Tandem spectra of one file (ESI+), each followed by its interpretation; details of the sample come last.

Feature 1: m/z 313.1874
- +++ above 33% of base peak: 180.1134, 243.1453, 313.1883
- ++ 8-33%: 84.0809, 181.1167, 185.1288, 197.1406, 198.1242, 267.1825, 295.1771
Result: Ion C14H25N4O4+, likely [M+H]+ of C14H24N4O4; structure open. Class: Carboxylic acids and derivatives. Eluted at 35 s.
Peaks:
  84.0809: C5H10N+
  180.1134: C9H14N3O+
  185.1288: C9H17N2O2+
  197.1406: C9H17N4O+
  198.1242: C9H16N3O2+
  243.1453: C10H19N4O3+ loss of C4H6O
  267.1825: C13H23N4O2+ loss of CH2O2
  295.1771: C14H23N4O3+ loss of H2O
  313.1883: precursor

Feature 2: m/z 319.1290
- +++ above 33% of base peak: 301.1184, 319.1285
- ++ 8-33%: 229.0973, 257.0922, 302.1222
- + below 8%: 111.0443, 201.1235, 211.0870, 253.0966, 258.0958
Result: Best ion formula, uncertain: C16H19N2O5+. Eluted at 44 s.
Peaks:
  111.0443: C6H7O2+
  211.0870: C13H11N2O+
  229.0973: C13H13N2O2+ loss of C3H6O3
  257.0922: C14H13N2O3+ loss of C2H6O2
  301.1184: C16H17N2O4+ loss of H2O
  319.1285: precursor

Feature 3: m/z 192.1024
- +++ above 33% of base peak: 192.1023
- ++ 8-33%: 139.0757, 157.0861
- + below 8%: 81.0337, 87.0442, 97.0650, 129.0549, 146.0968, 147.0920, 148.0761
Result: Composition C11H14NO2+; not identified further. Eluted at 31 s.
Peaks:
  81.0337: C5H5O+
  87.0442: C4H7O2+
  97.0650: C6H9O+ loss of C5H5NO
  139.0757: C8H11O2+ loss of C3H3N
  146.0968: C10H12N+ loss of CH2O2
  148.0761: C9H10NO+ loss of C2H4O
  192.1023: precursor

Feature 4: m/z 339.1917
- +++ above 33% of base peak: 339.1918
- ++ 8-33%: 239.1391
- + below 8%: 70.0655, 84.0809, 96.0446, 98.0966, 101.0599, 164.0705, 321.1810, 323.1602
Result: Best ion formula, uncertain: C17H27N2O5+. Eluted at 133 s.
Peaks:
  70.0655: C4H8N+
  84.0809: C5H10N+
  96.0446: C5H6NO+
  98.0966: C6H12N+
  101.0599: C5H9O2+
  164.0705: C9H10NO2+
  239.1391: C12H19N2O3+
  321.1810: C17H25N2O4+ loss of H2O
  323.1602: C16H23N2O5+ loss of CH4
  339.1918: precursor

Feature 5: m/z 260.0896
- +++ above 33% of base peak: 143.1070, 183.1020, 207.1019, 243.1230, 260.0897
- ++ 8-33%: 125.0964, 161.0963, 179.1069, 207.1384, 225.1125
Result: Ion C12H15NNaO4+, likely [M+Na]+ of C12H15NO4; structure open. This ion alone may not settle the call. Eluted at 167 s.
Peaks:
  125.0964: C8H13O+
  161.0963: C11H13O+ loss of CH2NNaO3
  179.1069: C11H15O2+ loss of CNNaO2
  183.1020: C10H15O3+ loss of C2NNaO
  207.1019: C12H15O3+ loss of NNaO
  260.0897: precursor

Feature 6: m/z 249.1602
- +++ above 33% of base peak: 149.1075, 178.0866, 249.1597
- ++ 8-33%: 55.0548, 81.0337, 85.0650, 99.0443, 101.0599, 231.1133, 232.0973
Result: Best ion formula, uncertain: C14H21N2O2+. Eluted at 72 s.
Peaks:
  55.0548: C4H7+
  81.0337: C5H5O+
  85.0650: C5H9O+
  99.0443: C5H7O2+
  101.0599: C5H9O2+
  149.1075: C9H13N2+
  178.0866: C10H12NO2+ loss of C4H9N
  249.1597: precursor

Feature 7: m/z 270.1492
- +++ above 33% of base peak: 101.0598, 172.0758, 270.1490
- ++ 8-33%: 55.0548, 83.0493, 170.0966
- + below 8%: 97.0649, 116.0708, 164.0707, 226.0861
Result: Composition C17H20NO2+; not identified further. Eluted at 166 s.
Peaks:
  55.0548: C4H7+
  83.0493: C5H7O+
  97.0649: C6H9O+
  101.0598: C5H9O2+
  116.0708: C5H10NO2+
  164.0707: C9H10NO2+
  170.0966: C12H12N+
  172.0758: C11H10NO+ loss of C6H10O
  226.0861: C14H12NO2+ loss of C3H8
  270.1490: precursor

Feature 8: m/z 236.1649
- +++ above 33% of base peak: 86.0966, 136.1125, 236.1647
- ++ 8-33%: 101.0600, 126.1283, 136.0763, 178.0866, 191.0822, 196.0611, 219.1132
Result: Composition C14H22NO2+; not identified further. Eluted at 123 s.
Peaks:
  86.0966: C5H12N+
  101.0600: C5H9O2+
  126.1283: C8H16N+
  136.0763: C8H10NO+
  136.1125: C9H14N+
  178.0866: C10H12NO2+ loss of C4H10
  236.1647: precursor

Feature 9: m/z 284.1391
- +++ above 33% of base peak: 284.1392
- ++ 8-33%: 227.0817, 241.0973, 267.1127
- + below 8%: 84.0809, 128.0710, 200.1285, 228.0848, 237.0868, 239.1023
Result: Ion C16H18N3O2+, likely [M+H]+ of C16H17N3O2; structure open. Eluted at 40 s.
Peaks:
  84.0809: C5H10N+
  128.0710: C6H10NO2+
  227.0817: C13H11N2O2+ loss of C3H7N
  241.0973: C14H13N2O2+ loss of C2H5N
  267.1127: C16H15N2O2+ loss of NH3
  284.1392: precursor

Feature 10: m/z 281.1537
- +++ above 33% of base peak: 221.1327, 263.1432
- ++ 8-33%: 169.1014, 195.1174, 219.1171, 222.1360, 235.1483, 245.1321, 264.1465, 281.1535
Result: Composition C19H21O2+; not identified further. Eluted at 171 s.
Peaks:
  169.1014: C13H13+
  195.1174: C15H15+ loss of C4H6O2
  219.1171: C17H15+ loss of C2H6O2
  221.1327: C17H17+ loss of C2H4O2
  235.1483: C18H19+ loss of CH2O2
  245.1321: C19H17+ loss of 2 H2O
  263.1432: C19H19O+ loss of H2O
  281.1535: precursor

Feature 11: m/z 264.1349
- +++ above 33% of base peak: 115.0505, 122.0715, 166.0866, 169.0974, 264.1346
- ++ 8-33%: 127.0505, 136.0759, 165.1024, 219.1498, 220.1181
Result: Best ion formula, uncertain: C13H18N3O3+. Eluted at 37 s.
Peaks:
  115.0505: C4H7N2O2+
  122.0715: C6H8N3+
  127.0505: C5H7N2O2+
  136.0759: C8H10NO+
  165.1024: C9H13N2O+ loss of C4H5NO2
  166.0866: C9H12NO2+ loss of C4H6N2O
  169.0974: C8H13N2O2+ loss of C5H5NO
  264.1346: precursor

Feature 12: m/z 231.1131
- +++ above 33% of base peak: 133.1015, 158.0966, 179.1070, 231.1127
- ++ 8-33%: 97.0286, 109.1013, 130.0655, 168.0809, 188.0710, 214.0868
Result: Composition C13H15N2O2+; not identified further. Class: Harmala alkaloids. Eluted at 143 s.
Peaks:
  97.0286: C5H5O2+
  130.0655: C9H8N+
  133.1015: C10H13+ loss of C3H2N2O2
  158.0966: C11H12N+ loss of C2H3NO2
  168.0809: C12H10N+ loss of CH5NO2
  188.0710: C11H10NO2+ loss of C2H5N
  214.0868: C13H12NO2+ loss of NH3
  231.1127: precursor

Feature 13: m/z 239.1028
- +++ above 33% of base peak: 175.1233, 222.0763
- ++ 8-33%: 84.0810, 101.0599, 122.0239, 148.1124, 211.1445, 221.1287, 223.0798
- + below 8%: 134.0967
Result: Composition C11H15N2O4+; not identified further. Eluted at 142 s.
Peaks:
  84.0810: C5H10N+
  101.0599: C5H9O2+
  122.0239: C6H4NO2+
  134.0967: C9H12N+
  148.1124: C10H14N+ loss of CHNO4
  222.0763: C11H12NO4+ loss of NH3

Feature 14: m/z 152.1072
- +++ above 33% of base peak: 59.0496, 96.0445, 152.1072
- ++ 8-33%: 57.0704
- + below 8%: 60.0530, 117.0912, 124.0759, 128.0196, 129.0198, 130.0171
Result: Composition C9H14NO+; not identified further. Eluted at 41 s.
Peaks:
  57.0704: C4H9+ loss of C5H5NO
  59.0496: C3H7O+ loss of C6H7N
  96.0445: C5H6NO+ loss of C4H8
  152.1072: precursor

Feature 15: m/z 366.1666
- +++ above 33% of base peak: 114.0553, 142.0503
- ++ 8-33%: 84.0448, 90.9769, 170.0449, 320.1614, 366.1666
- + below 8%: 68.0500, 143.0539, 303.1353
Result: Formula only (level 4): C17H23N3O6, [M+H]+. Eluted at 87 s.
Peaks:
  84.0448: C4H6NO+
  114.0553: C5H8NO2+
  142.0503: C6H8NO3+
  170.0449: C7H8NO4+
  303.1353: C16H19N2O4+ loss of CH5NO2
  320.1614: C16H22N3O4+ loss of CH2O2
  366.1666: precursor

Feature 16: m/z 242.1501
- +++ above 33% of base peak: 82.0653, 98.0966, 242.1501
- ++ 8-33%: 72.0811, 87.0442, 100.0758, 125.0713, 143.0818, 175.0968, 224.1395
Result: Composition C11H20N3O3+; not identified further. Eluted at 43 s.
Peaks:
  72.0811: C4H10N+
  82.0653: C5H8N+
  87.0442: C4H7O2+
  98.0966: C6H12N+
  100.0758: C5H10NO+
  125.0713: C6H9N2O+
  143.0818: C6H11N2O2+ loss of C5H9NO
  224.1395: C11H18N3O2+ loss of H2O
  242.1501: precursor

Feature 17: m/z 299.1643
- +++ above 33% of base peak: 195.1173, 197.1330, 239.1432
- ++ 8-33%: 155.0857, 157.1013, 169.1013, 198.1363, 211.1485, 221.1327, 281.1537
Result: Composition C19H23O3+; not identified further. Eluted at 171 s.
Peaks:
  155.0857: C12H11+
  157.1013: C12H13+
  169.1013: C13H13+
  195.1173: C15H15+
  197.1330: C15H17+
  211.1485: C16H19+ loss of C3H4O3
  221.1327: C17H17+ loss of C2H6O3
  239.1432: C17H19O+ loss of C2H4O2
  281.1537: C19H21O2+ loss of H2O

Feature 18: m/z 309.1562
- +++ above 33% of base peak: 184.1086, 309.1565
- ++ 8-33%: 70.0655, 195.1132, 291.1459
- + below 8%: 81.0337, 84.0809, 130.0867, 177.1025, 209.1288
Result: Best ion formula, uncertain: C14H21N4O4+. Eluted at 104 s.
Candidates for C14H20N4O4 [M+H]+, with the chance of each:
  O=C1NCC(=O)N2CCCC2C(=O)NCC(=O)N2CCCC12: 0.16
  O=C1CNC(=O)C2CCCN2C(=O)C2CCCN2C(=O)CN1 (in silico): 0.08
  something else: 0.76
Peaks:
  70.0655: C4H8N+
  81.0337: C5H5O+
  84.0809: C5H10N+
  130.0867: C6H12NO2+
  177.1025: C10H13N2O+
  184.1086: C8H14N3O2+
  195.1132: C10H15N2O2+
  209.1288: C11H17N2O2+
  291.1459: C14H19N4O3+ loss of H2O
  309.1565: precursor

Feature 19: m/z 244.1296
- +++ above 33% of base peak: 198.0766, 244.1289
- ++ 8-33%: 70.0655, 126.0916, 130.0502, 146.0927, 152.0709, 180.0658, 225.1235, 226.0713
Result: Composition C10H18N3O4+; not identified further. Eluted at 29 s.
Peaks:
  70.0655: C4H8N+
  126.0916: C7H12NO+
  130.0502: C5H8NO3+
  146.0927: C5H12N3O2+ loss of C5H6O2
  152.0709: C8H10NO2+ loss of C2H8N2O2
  180.0658: C9H10NO3+ loss of CH8N2O
  198.0766: C9H12NO4+ loss of CH6N2
  244.1289: precursor

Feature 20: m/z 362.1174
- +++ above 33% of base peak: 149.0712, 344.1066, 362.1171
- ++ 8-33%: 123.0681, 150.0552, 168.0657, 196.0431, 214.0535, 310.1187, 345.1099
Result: Ion C17H20N3O4S+, likely [M+H]+ of C17H19N3O4S; structure open. Class: Benzimidazoles. Eluted at 156 s.
Candidates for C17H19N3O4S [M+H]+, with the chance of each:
  5-hydroxyomeprazole, COc1ccc2nc([S+]([O-])Cc3ncc(CO)c(OC)c3C)[nH]c2c1: 0.30
  COc1ccc2nc(SCc3ncc(CO)c(OC)c3CO)[nH]c2c1 (in silico): 0.07
  something else: 0.63
Peaks:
  123.0681: C7H9NO+•
  149.0712: C8H9N2O+
  150.0552: C8H8NO2+
  168.0657: C8H10NO3+
  196.0431: C9H10NO2S+
  214.0535: C9H12NO3S+
  310.1187: C17H16N3O3+ loss of H4OS
  344.1066: C17H18N3O3S+ loss of H2O
  362.1171: precursor

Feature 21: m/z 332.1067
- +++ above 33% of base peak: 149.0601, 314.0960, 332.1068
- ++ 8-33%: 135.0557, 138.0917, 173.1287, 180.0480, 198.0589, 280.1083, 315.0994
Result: Ion C16H18N3O3S+, likely [M+H]+ of C16H17N3O3S; structure open. Class: Benzimidazoles. Eluted at 153 s.
Peaks:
  135.0557: C7H7N2O+
  138.0917: C8H12NO+
  149.0601: C9H9O2+
  180.0480: C9H10NOS+
  198.0589: C9H12NO2S+
  280.1083: C16H14N3O2+ loss of H4OS
  314.0960: C16H16N3O2S+ loss of H2O
  332.1068: precursor

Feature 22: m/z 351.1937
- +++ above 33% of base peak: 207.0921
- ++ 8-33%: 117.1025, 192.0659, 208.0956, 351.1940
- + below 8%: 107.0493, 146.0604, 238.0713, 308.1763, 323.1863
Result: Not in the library, but it fragments like Pratosartan (CCCc1nc2c(n1Cc1ccc(-c3ccccc3-c3nn[nH]n3)cc1)C(=O)CCCC2) offset by -76.0313 = -C6H4. Formula C19H22N6O, [M+H]+. The formula is firmer than the structure. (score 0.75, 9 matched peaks). Eluted at 164 s.
Peaks:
  117.1025: C5H13N2O+
  207.0921: C14H11N2+
  351.1940: precursor

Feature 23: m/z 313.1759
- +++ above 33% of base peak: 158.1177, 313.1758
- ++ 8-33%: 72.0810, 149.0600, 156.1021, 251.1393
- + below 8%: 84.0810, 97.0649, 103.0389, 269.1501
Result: Ion C15H25N2O5+, likely [M+H]+ of C15H24N2O5; structure open. Eluted at 130 s.
Peaks:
  72.0810: C4H10N+
  84.0810: C5H10N+
  97.0649: C6H9O+
  103.0389: C4H7O3+
  149.0600: C9H9O2+
  156.1021: C8H14NO2+
  158.1177: C8H16NO2+
  251.1393: C13H19N2O3+ loss of C2H6O2
  269.1501: C13H21N2O4+ loss of C2H4O
  313.1758: precursor

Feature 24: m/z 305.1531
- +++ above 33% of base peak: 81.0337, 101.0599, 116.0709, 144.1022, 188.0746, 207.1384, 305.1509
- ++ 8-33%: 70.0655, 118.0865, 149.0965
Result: Unassigned. Eluted at 143 s.

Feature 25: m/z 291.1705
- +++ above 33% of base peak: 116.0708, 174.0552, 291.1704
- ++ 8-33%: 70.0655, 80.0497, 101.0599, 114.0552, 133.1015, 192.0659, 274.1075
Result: Best ion formula, uncertain: C16H23N2O3+. Eluted at 132 s.
Candidates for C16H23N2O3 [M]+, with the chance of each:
  O=C(O)C1CCCN1C(=O)CCCCC[n+]1ccccc1 (in silico): 0.15
  something else: 0.85
Peaks:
  70.0655: C4H8N+
  80.0497: C5H6N+
  101.0599: C5H9O2+
  114.0552: C5H8NO2+
  116.0708: C5H10NO2+
  133.1015: C10H13+
  174.0552: C10H8NO2+
  192.0659: C10H10NO3+ loss of C6H13N
  291.1704: precursor

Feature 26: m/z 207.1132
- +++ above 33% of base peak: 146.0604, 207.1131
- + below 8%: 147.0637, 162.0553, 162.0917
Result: Composition C11H15N2O2+; not identified further. Eluted at 51 s.
Peaks:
  146.0604: C9H8NO+ loss of C2H7NO
  207.1131: precursor

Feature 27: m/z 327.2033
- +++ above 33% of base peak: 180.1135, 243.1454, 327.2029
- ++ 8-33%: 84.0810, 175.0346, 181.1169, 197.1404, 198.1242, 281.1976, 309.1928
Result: Best ion formula, uncertain: C15H27N4O4+. Class: Carboxylic acids and derivatives. Eluted at 91 s.
Peaks:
  84.0810: C5H10N+
  180.1135: C9H14N3O+
  197.1404: C9H17N4O+
  198.1242: C9H16N3O2+
  243.1454: C10H19N4O3+ loss of C5H8O
  281.1976: C14H25N4O2+ loss of CH2O2
  309.1928: C15H25N4O3+ loss of H2O
  327.2029: precursor

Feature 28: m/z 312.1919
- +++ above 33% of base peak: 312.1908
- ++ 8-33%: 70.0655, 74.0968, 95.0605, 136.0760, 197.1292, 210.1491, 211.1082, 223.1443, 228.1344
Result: Best ion formula, uncertain: C15H26N3O4+. Eluted at 63 s.
Candidates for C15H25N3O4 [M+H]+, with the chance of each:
  Val-pro-pro, CC(C)C(N)C(=O)N1CCCC1C(=O)N1CCCC1C(=O)O: 0.31
  Pro-Val-Pro, CC(C)C(NC(=O)C1CCCN1)C(=O)N1CCCC1C(=O)O: 0.03
  something else: 0.66
Peaks:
  70.0655: C4H8N+
  74.0968: C4H12N+
  95.0605: C5H7N2+
  136.0760: C8H10NO+
  197.1292: C10H17N2O2+
  210.1491: C12H20NO2+
  211.1082: C10H15N2O3+
  223.1443: C12H19N2O2+ loss of C3H7NO2
  228.1344: C10H18N3O3+ loss of C5H8O
  312.1908: precursor

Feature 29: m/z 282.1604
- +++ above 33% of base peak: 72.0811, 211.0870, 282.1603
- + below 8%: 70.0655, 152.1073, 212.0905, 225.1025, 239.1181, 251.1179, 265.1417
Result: [M+H]+ of C17H19N3O. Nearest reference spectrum 8-Hydroxy Mirtazapine, CN1CCN2c3ncc(O)cc3Cc3ccccc3C2C1; the fit is partial, so an isomer is as likely. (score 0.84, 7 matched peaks). Eluted at 149 s.
Peaks:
  70.0655: C4H8N+
  72.0811: C4H10N+
  211.0870: C13H11N2O+ loss of C4H9N
  225.1025: C14H13N2O+ loss of C3H7N
  239.1181: C15H15N2O+ loss of C2H5N
  251.1179: C16H15N2O+ loss of CH5N
  282.1603: precursor

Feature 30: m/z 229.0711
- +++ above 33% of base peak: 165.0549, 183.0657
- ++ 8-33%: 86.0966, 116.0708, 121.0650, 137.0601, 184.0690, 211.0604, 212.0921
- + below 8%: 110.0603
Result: Ion C10H13O6+, likely [M+H]+ of C10H12O6; structure open. Eluted at 101 s.
Candidates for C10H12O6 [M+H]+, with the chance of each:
  CC1(C(=O)O)C=C(O)C(C)(C(=O)O)C=C1O: 0.20
  O=C(O)C1CC2(C(=O)O)C=CC(O)C(C2)O1: 0.17
  something else: 0.63
Peaks:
  121.0650: C8H9O+
  137.0601: C8H9O2+ loss of C2H4O4
  165.0549: C9H9O3+ loss of CH2O2 + H2O
  183.0657: C9H11O4+ loss of CH2O2
  211.0604: C10H11O5+ loss of H2O

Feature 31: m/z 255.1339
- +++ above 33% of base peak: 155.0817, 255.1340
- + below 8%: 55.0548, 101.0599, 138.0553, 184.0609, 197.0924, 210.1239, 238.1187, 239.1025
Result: Best ion formula, uncertain: C12H19N2O4+. Eluted at 29 s.
Peaks:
  55.0548: C4H7+
  101.0599: C5H9O2+
  138.0553: C7H8NO2+
  155.0817: C7H11N2O2+
  184.0609: C8H10NO4+ loss of C4H9N
  197.0924: C9H13N2O3+ loss of C3H6O
  239.1025: C11H15N2O4+ loss of CH4
  255.1340: precursor

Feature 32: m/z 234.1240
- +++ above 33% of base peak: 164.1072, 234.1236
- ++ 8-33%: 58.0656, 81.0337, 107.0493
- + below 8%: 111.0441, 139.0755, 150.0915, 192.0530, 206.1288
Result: Composition C12H16N3O2+; not identified further. Eluted at 77 s.
Peaks:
  58.0656: C3H8N+
  81.0337: C5H5O+
  107.0493: C7H7O+
  111.0441: C6H7O2+
  139.0755: C8H11O2+ loss of C4H5N3
  150.0915: C9H12NO+ loss of C3H4N2O
  164.1072: C10H14NO+ loss of C2H2N2O
  206.1288: C11H16N3O+ loss of CO
  234.1236: precursor

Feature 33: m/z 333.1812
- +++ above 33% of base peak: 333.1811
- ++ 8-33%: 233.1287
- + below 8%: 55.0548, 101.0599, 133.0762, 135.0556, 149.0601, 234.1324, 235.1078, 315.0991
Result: Ion C18H25N2O4+, likely [M+H]+ of C18H24N2O4; structure open. Eluted at 151 s.
Peaks:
  55.0548: C4H7+
  101.0599: C5H9O2+
  133.0762: C8H9N2+
  135.0556: C7H7N2O+
  149.0601: C9H9O2+
  233.1287: C13H17N2O2+
  235.1078: C12H15N2O3+ loss of C6H10O
  333.1811: precursor

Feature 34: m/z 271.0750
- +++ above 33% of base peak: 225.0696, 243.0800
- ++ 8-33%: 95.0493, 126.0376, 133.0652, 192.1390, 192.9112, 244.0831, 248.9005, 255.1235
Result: Best ion formula, uncertain: C11H15N2O4S+. Eluted at 107 s.
Peaks:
  95.0493: C6H7O+
  126.0376: C6H8NS+
  133.0652: C9H9O+
  225.0696: C10H13N2O2S+ loss of CH2O2
  243.0800: C10H15N2O3S+ loss of CO

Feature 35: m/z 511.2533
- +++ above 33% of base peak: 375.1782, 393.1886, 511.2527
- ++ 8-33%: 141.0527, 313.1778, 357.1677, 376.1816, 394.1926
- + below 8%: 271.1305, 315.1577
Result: No confident match or formula. Eluted at 132 s.

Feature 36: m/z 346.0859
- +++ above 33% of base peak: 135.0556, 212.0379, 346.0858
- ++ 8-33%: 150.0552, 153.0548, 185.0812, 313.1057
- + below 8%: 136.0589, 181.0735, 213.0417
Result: Ion C16H16N3O4S+, likely [M+H]+ of C16H15N3O4S; structure open. Class: Benzimidazoles. Eluted at 127 s.
Peaks:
  135.0556: C7H7N2O+
  150.0552: C8H8NO2+
  153.0548: C8H9O3+
  212.0379: C9H10NO3S+
  313.1057: C16H15N3O4+•
  346.0858: precursor

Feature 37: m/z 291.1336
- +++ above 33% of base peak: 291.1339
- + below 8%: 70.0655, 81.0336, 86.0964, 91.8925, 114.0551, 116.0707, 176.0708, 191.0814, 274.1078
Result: Best ion formula, uncertain: C15H19N2O4+. Eluted at 110 s.
Peaks:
  70.0655: C4H8N+
  81.0336: C5H5O+
  86.0964: C5H12N+
  114.0551: C5H8NO2+
  116.0707: C5H10NO2+
  176.0708: C10H10NO2+
  191.0814: C10H11N2O2+
  274.1078: C15H16NO4+ loss of NH3
  291.1339: precursor

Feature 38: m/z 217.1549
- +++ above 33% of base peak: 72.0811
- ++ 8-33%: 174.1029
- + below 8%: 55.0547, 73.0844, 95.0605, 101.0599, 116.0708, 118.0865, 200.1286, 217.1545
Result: Ion C10H21N2O3+, likely [M+H]+ of C10H20N2O3; structure open. Class: Carboxylic acids and derivatives. Eluted at 28 s.
Peaks:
  55.0547: C4H7+
  72.0811: C4H10N+
  118.0865: C5H12NO2+ loss of C5H9NO
  217.1545: precursor

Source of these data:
Source: Homo sapiens
Acquired on: Q Exactive
Study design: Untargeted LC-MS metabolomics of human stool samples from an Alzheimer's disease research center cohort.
Run details: material: stool
Dataset: U19 Stanford ADRC Samples
Keywords: metabolomics, stool samples
Repository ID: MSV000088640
